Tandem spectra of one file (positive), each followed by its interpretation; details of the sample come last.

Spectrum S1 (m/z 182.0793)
1) 83.0480;37
2) 87.0426;77
3) 91.0515;103
4) 96.0408;103
5) 102.0549;30
6) 113.0485;43
7) 119.0486;269 C8H7O+ (CH5NO2 lost)
8) 122.0565;30
9) 123.0413;356 C7H7O2+ (C2H5NO lost)
10) 136.0742;1000 C8H10NO+ (CH2O2 lost)
11) 137.0777;60
12) 138.9910;30
13) 139.9666;34
14) 141.9560;104
15) 147.0415;181 C9H7O2+ (H2O + NH3 lost)
16) 157.0611;34
17) 159.9679;37
18) 164.0729;84
19) 165.0523;659 C9H9O3+ (NH3 lost)
20) 166.0477;35
21) 182.0795;917 C9H12NO3+ (precursor)
Annotation?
C9H11NO3, [M+H]+: Tyrosine or an isomer (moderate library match). NC(Cc1ccc(O)cc1)C(=O)O. Class: Carboxylic acids and derivatives. Observed at 0.5 min.

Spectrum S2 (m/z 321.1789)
1) 81.0690;72 C6H9+
2) 83.0838;128 C6H11+
3) 108.0800;362 C7H10N+
4) 120.0786;46 C8H10N+
5) 123.0765;86 C3H11N2O3+ (C14H14O lost)
6) 126.0884;490
7) 130.0620;48
8) 134.0961;37
9) 136.0745;632 C8H10NO+ (C9H15NO3 lost)
10) 137.0816;37
11) 150.0901;1000 C9H12NO+ (C8H13NO3 lost)
12) 151.0886;42
13) 168.1000;787 C9H14NO2+ (C8H11NO2 lost)
14) 169.0991;99 C13H13+ (C4H12N2O4 lost)
15) 171.1096;45 C8H15N2O2+ (C9H10O2 lost)
16) 178.0827;481 C10H12NO2+ (C7H13NO2 lost)
17) 183.1019;68
18) 186.0533;42
19) 196.0947;635 C10H14NO3+ (C7H11NO lost)
20) 197.0986;61
21) 215.1276;342
22) 223.1176;45
23) 261.1573;164 C15H21N2O2+ (C2H4O2 lost)
24) 262.1657;73
25) 263.0828;52
26) 275.1719;383 C16H23N2O2+ (CH2O2 lost)
27) 286.8612;43
28) 293.1818;167 C16H25N2O3+ (CO lost)
29) 293.2186;40
30) 294.1924;61
31) 303.1256;55
32) 303.1694;821 C17H23N2O3+ (H2O lost)
33) 304.1689;59
34) 304.9196;46
35) 319.1352;85
36) 321.1786;750 C17H25N2O4+ (precursor)
What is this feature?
Composition C17H25N2O4+; not identified further. Confidence 1.00. Observed at 3.6 min.

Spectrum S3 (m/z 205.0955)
1) 117.0691;39 C9H9+ (C2H4N2O2 lost)
2) 118.0620;89
3) 131.9494;30
4) 132.0788;67 C9H10N+ (C2H3NO2 lost)
5) 143.0678;74
6) 144.0796;88 C10H10N+ (CH3NO2 lost)
7) 146.0583;402 C9H8NO+ (C2H5NO lost)
8) 147.0619;92
9) 159.0888;153 C10H11N2+ (CH2O2 lost)
10) 160.0734;65 C10H10NO+ (CH3NO lost)
11) 170.0580;43 C11H8NO+ (H2O + NH3 lost)
12) 188.0685;1000 C11H10NO2+ (NH3 lost)
13) 189.0721;113
14) 205.0943;162 C11H13N2O2+ (precursor)
Which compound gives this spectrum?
Formula C11H12N2O2, ion [M+H]+. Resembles Tryptophan (c12ccccc1c(CC(N)C(=O)O)c[nH]2) but not peak for peak; possibly an isomer. Alternative with the same formula: O=C(O)CNCc1c[nH]c2ccccc12. (Organoheterocyclic compounds / Indoles and derivatives). Observed at 2.1 min.

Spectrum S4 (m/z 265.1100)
1) 81.0433;57 C4H5N2+ (C8H12N2OS lost)
2) 122.0695;1000 C6H8N3+ (C6H9NOS lost)
3) 123.0692;81
4) 126.0367;70 C6H8NS+ (C6H9N3O lost)
5) 131.0556;45
6) 132.1011;110
7) 144.0449;360
8) 145.0513;47
9) 154.9383;33
10) 182.1204;46
11) 194.0503;31
12) 200.0999;43
13) 200.1303;109
14) 218.1318;36
15) 246.1322;153
16) 247.1354;70
17) 265.1102;135 C12H17N4OS+ (precursor)
Which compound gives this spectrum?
Composition C12H17N4OS+; not identified further. Class: Diazines. Confidence 1.00. Observed at 0.5 min.

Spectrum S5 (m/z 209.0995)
1) 76.0457;34
2) 77.0592;78 C3H9O2+ (C5H8O4 lost)
3) 80.0542;43
4) 87.0421;329 C4H7O2+ (C4H10O4 lost)
5) 89.0601;132 C4H9O2+ (C4H8O4 lost)
6) 103.0367;657 C4H7O3+ (C4H10O3 lost)
7) 103.0720;116
8) 104.0427;40
9) 107.0677;47 C4H11O3+ (C4H6O3 lost)
10) 108.0439;34
11) 119.0827;36
12) 126.0865;39
13) 133.0845;135 C6H13O3+ (C2H4O3 lost)
14) 137.0723;50
15) 147.0636;46 C6H11O4+ (C2H6O2 lost)
16) 147.1062;34
17) 149.0501;32
18) 150.0628;39
19) 162.0290;30
20) 162.0551;42
21) 162.0749;36
22) 163.0945;1000 C7H15O4+ (CH2O2 lost)
23) 164.0945;76
24) 177.0132;45
25) 180.0564;36
26) 187.0222;33
27) 190.0849;34
28) 191.0630;39
29) 191.0893;200 C8H15O5+ (H2O lost)
30) 192.0704;53
31) 193.0930;30
32) 200.1022;45
33) 209.0988;402 C8H17O6+ (precursor)
Which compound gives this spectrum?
Composition C8H17O6+; not identified further. Confidence 0.91. Observed at 2.0 min.

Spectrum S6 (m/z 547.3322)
1) 87.0436;68 C4H7O2+
2) 89.0576;603 C4H9O2+
3) 90.0624;57
4) 131.0703;95 C6H11O3+
5) 133.0835;809 C6H13O3+
6) 134.0891;53
7) 175.0937;46 C8H15O4+
8) 177.1096;448 C8H17O4+
9) 178.1139;61
10) 221.1345;159 C10H21O5+
11) 265.1615;109 C12H25O6+
12) 283.1733;64 C12H27O7+
13) 309.1893;88 C14H29O7+
14) 397.2346;44
15) 459.2782;29
16) 498.1942;30
17) 503.3047;67 C22H47O12+ (C2H4O lost)
18) 527.2727;30
19) 547.3332;1000 C24H51O13+ (precursor)
Best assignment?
Composition C24H51O13+; not identified further. Class: Organooxygen compounds. Confidence 0.99. Observed at 3.1 min.

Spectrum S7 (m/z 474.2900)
1) 82.9731;66
2) 87.0419;1000 C4H7O2+
3) 88.0464;104
4) 89.0576;238 C4H9O2+
5) 103.0729;134 C5H11O2+
6) 131.0676;117 C6H11O3+
7) 133.0856;271 C6H13O3+
8) 158.9637;73
9) 159.0885;64
10) 165.0401;53
11) 167.0613;59
12) 175.0958;81 C8H15O4+
13) 177.1122;185
14) 194.0770;64
15) 198.0996;55
16) 211.0473;62
17) 216.0724;62
18) 219.1220;150 C10H19O5+
19) 221.1290;55 C17H17+
20) 256.0904;64
21) 263.2137;57
22) 294.1490;57
23) 297.1180;66
24) 337.1710;81
25) 343.6856;64
26) 408.2023;71
27) 411.1971;73
28) 413.2323;73 C18H37O10+ (C2H7NO lost)
29) 415.2613;59
30) 435.2469;55
31) 439.1753;82
32) 457.2642;899 C20H41O11+ (NH3 lost)
33) 458.2663;223
34) 460.3059;264
35) 472.2791;84
36) 474.2878;654 C20H44NO11+ (precursor)
Best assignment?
C20H44NO11+; most likely C20H40O11 as [M+NH4]+. No structure assigned. Class: Organooxygen compounds. Confidence 0.92. Observed at 3.1 min.
Candidates for C20H40O11 [M+NH4]+, with the chance of each: CC(=O)OCCOCCOCCOCCOCCOCCOCCOCCOCCO (in silico) (20%) | none of these (80%)

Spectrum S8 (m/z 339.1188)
1) 80.0513;64
2) 86.0939;48
3) 87.0429;55 C4H7O2+
4) 89.0574;614
5) 90.0634;44
6) 95.0826;46
7) 111.0722;59
8) 111.0996;53
9) 121.0239;46 C5H6NaO2+
10) 121.0644;71 C8H9O+
11) 122.0959;116
12) 124.0759;52
13) 133.0837;771
14) 134.0592;57
15) 134.0860;66
16) 137.0587;52 C8H9O2+
17) 146.0963;135
18) 155.0944;105
19) 161.1160;53
20) 163.0552;46
21) 176.0673;50
22) 177.1111;292
23) 188.1033;50
24) 195.0494;53
25) 223.0758;57
26) 265.0879;52
27) 268.0823;57
28) 281.0878;48
29) 295.0690;50
30) 301.1617;75
31) 322.1971;55
32) 330.0903;69
33) 330.6781;57
34) 337.1614;78
35) 337.2115;91
36) 339.1189;1000 C18H20NaO5+ (precursor)
Which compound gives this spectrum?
C18H20NaO5+; most likely C18H20O5 as [M+Na]+. No structure assigned. This ion alone may not settle the call. Confidence 0.93. Observed at 3.3 min.

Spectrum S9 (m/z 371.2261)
1) 89.0579;1000 C4H9O2+
2) 90.0611;48
3) 133.0840;952 C6H13O3+
4) 134.0870;58
5) 177.1100;494 C8H17O4+ (C8H18O5 lost)
6) 221.1357;112 C10H21O5+ (C6H14O4 lost)
7) 283.1725;71 C12H27O7+ (C4H8O2 lost)
8) 327.2001;75 C14H31O8+ (C2H4O lost)
9) 371.2262;918 C16H35O9+ (precursor)
What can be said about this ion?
Composition C16H35O9+; not identified further. Class: Organooxygen compounds. Confidence 0.99. Observed at 2.7 min.

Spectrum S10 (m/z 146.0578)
1) 91.0527;57 C7H7+ (C2HNO lost)
2) 117.0539;110
3) 117.8512;25
4) 118.0637;751 C8H8N+ (CO lost)
5) 119.0658;51
6) 146.0576;1000 C9H8NO+ (precursor)
What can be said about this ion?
Composition C9H8NO+; not identified further. Confidence 1.00. Observed at 3.1 min.

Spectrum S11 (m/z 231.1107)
1) 130.0642;91 C9H8N+ indolylmethyl (quinolinium)
2) 143.0712;118
3) 144.0783;93 C10H10N+ (C3H5NO2 lost)
4) 146.0553;41
5) 154.0648;98 C11H8N+ (C2H7NO2 lost)
6) 157.0857;100
7) 158.0942;1000 C11H12N+ (C2H3NO2 lost)
8) 159.0966;76
9) 167.0686;42
10) 168.0780;190 C12H10N+ (CH5NO2 lost)
11) 188.0692;205 C11H10NO2+ (C2H5N lost)
12) 214.0845;372 C13H12NO2+ (NH3 lost)
13) 215.0845;67
14) 231.1104;688 C13H15N2O2+ (precursor)
What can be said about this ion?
[M+H]+, C13H14N2O2, CC1NC(C(=O)O)Cc2c1[nH]c1ccccc21, Tetrahydroharman-3-carboxylic acid [level 2]. (Alkaloids and derivatives / Harmala alkaloids). Observed at 2.6 min.

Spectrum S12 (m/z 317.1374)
1) 84.0785;40
2) 107.0470;227 C7H7O+
3) 131.0452;39
4) 133.0625;651 C9H9O+ (C9H12O4 lost)
5) 134.0701;57
6) 137.0592;34
7) 145.0631;157 C10H9O+ (C8H12O4 lost)
8) 146.0666;67
9) 159.0779;39
10) 161.0596;163 C10H9O2+ (C8H12O3 lost)
11) 162.0595;41
12) 179.0685;221 C10H11O3+ (C8H10O2 lost)
13) 187.0743;131 C12H11O2+ (C6H10O3 lost)
14) 205.0811;135
15) 221.0953;37
16) 224.0854;34
17) 239.1021;143 C16H15O2+ (C2H6O3 lost)
18) 263.1068;143
19) 267.9362;32
20) 281.1154;1000 C18H17O3+ (2 H2O lost)
21) 282.1205;238
Identity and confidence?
C18H21O5+; most likely C18H20O5 as [M+H]+. No structure assigned. Confidence 0.97. Observed at 3.3 min.

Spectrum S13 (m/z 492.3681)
1) 89.0598;40
2) 128.0690;34
3) 133.0843;68
4) 398.3373;39
5) 474.3569;1000 C29H48NO4+ (H2O lost)
6) 475.3600;319
7) 476.3589;68
8) 492.3690;140 C29H50NO5+ (precursor)
What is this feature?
C29H50NO5+; most likely C29H49NO5 as [M+H]+. No structure assigned. Class: Steroids and steroid derivatives. Confidence 0.87. Observed at 3.8 min.

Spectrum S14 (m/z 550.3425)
1) 87.0430;99 C4H7O2+
2) 89.0580;977 C4H9O2+
3) 90.0616;46
4) 131.0679;80 C6H11O3+
5) 133.0840;1000 C6H13O3+
6) 134.0872;93
7) 175.0946;33
8) 177.1104;523 C8H17O4+
9) 178.1131;98
10) 221.1375;199 C10H21O5+
11) 222.1416;35
12) 265.1619;82 C12H25O6+
13) 283.1725;38
14) 309.1885;62
15) 327.2010;40 C14H31O8+
16) 353.2157;44
17) 459.2766;42 C20H43O11+ (C3H9NO2 lost)
18) 503.3053;41 C22H47O12+ (CH5NO lost)
19) 547.3334;543
20) 548.3366;407
21) 550.3417;38
Which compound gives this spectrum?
C23H52NO13+; most likely C23H48O13 as [M+NH4]+. No structure assigned. Class: Organooxygen compounds. Confidence 0.99. Observed at 3.0 min.
Candidates for C23H48O13 [M+NH4]+, with the chance of each: OCCOCCOCCOCCOCCOCCOCCOCCOCCOCCOCCOCO (in silico) (6%) | OCCOCCOCCOCCOCCOCCOCCOCCOCCOCCOCC(O)CO (in silico) (5%) | none of these (89%)

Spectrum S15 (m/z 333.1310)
1) 81.0327;32
2) 84.9695;33
3) 121.0643;37
4) 123.0425;292 C7H7O2+
5) 124.0453;37
6) 145.0613;98
7) 148.1096;35
8) 149.0584;530 C9H9O2+ (C9H12O4 lost)
9) 150.0608;76
10) 159.0784;76 C11H11O+ (C7H10O5 lost)
11) 161.0585;188 C10H9O2+ (C8H12O4 lost)
12) 169.8850;43
13) 179.0650;145
14) 180.0720;42
15) 181.0455;48
16) 187.0729;97 C12H11O2+ (C6H10O4 lost)
17) 188.0749;62
18) 201.1247;66 C14H17O+ (C4H4O5 lost)
19) 205.0861;147
20) 219.0608;36
21) 227.1068;65
22) 235.1040;36
23) 236.0782;42
24) 237.0896;34
25) 245.0841;45
26) 251.1029;53 C17H15O2+ (CH6O4 lost)
27) 255.0731;39
28) 255.0951;80
29) 257.1128;37
30) 279.1017;236
31) 297.1103;1000 C18H17O4+ (2 H2O lost)
32) 298.1130;105
33) 305.1557;47
34) 315.1167;56 C18H19O5+ (H2O lost)
35) 331.1289;94
36) 331.1675;34
Annotation?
Composition C18H21O6+; not identified further. Confidence 1.00. Observed at 2.8 min.

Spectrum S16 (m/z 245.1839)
1) 85.0831;48
2) 86.0946;1000 C5H12N+ (C7H13NO3 lost)
3) 87.0997;73
4) 102.0525;45 C4H8NO2+ (C8H17NO lost)
5) 113.0566;43
6) 115.0570;63
7) 129.1015;140 C6H13N2O+ (C6H12O2 lost)
8) 130.0770;50
9) 130.1040;37
10) 132.1016;58 C6H14NO2+ (C6H11NO lost)
11) 146.0627;52
12) 147.1132;97
13) 159.0518;41
14) 164.1105;43
15) 179.9705;37
16) 180.9785;37
17) 198.1100;56
18) 199.1178;52
19) 199.1756;127
20) 200.1614;97 C11H22NO2+ (CH3NO lost)
21) 203.0087;69
22) 215.0962;60
23) 216.0773;50
24) 219.0476;45
25) 220.8824;82
26) 224.1342;60
27) 227.1729;39
28) 231.0868;41
29) 243.1318;52
30) 245.1809;519 C12H25N2O3+ (precursor)
Which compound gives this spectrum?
C12H25N2O3+; most likely C12H24N2O3 as [M+H]+. No structure assigned. Class: Carboxylic acids and derivatives. Confidence 0.91. Observed at 2.5 min.
Candidates for C12H24N2O3 [M+H]+, with the chance of each: Leucylleucine, CC(C)CC(N)C(=O)NC(CC(C)C)C(=O)O (26%) | H-Leu-Ile-OH, CCC(C)C(NC(=O)C(N)CC(C)C)C(=O)O (7%) | none of these (67%)

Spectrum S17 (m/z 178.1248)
1) 84.9585;99
2) 114.1298;169
3) 119.0477;1000 C8H7O+ (C3H9N lost)
4) 123.0343;150
5) 130.9961;80
6) 137.1053;122
7) 140.9572;155
8) 149.0079;192
What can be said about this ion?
Composition C11H16NO+; not identified further. Confidence 0.91. Observed at 1.8 min.

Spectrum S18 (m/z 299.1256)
1) 95.0838;34
2) 107.0462;224
3) 120.0821;37
4) 133.0634;252 C9H9O+ (C9H10O3 lost)
5) 137.1196;40
6) 139.0056;51
7) 145.0634;241 C10H9O+ (C8H10O3 lost)
8) 159.0779;68 C11H11O+ (C7H8O3 lost)
9) 159.1252;51
10) 161.0599;125
11) 161.0958;34
12) 173.0640;40
13) 175.0373;46
14) 179.0695;97 C10H11O3+ (C8H8O lost)
15) 180.0668;51
16) 187.0717;349 C12H11O2+ (C6H8O2 lost)
17) 205.0804;53
18) 205.0946;60
19) 206.0901;56
20) 217.0976;84
21) 230.0921;40
22) 233.1358;43
23) 235.0735;40
24) 235.1205;46
25) 239.1042;238 C16H15O2+ (C2H4O2 lost)
26) 248.0756;70
27) 263.1077;164
28) 263.1459;41
29) 263.2939;46
30) 265.1061;43
31) 281.1154;1000 C18H17O3+ (H2O lost)
32) 282.1173;208
33) 283.1777;37
34) 291.1585;46
35) 297.1636;50
36) 299.1271;185 C18H19O4+ (precursor)
Which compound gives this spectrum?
Tentative: Enterolactone (C18H18O4, [M+H]+), O=C1OCC(Cc2cccc(O)c2)C1Cc1cccc(O)c1, or a close isomer. Belongs to Lignans, neolignans and related compounds > Furanoid lignans. Observed at 3.3 min.

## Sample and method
Source: Homo sapiens
Instrument: maXis impact HD
Extract: 90% ethanol-water
Material: stool (fecal swab)
Method: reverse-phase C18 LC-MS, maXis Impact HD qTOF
Title: American Gut Phase 1 - Metabolomics
Accession: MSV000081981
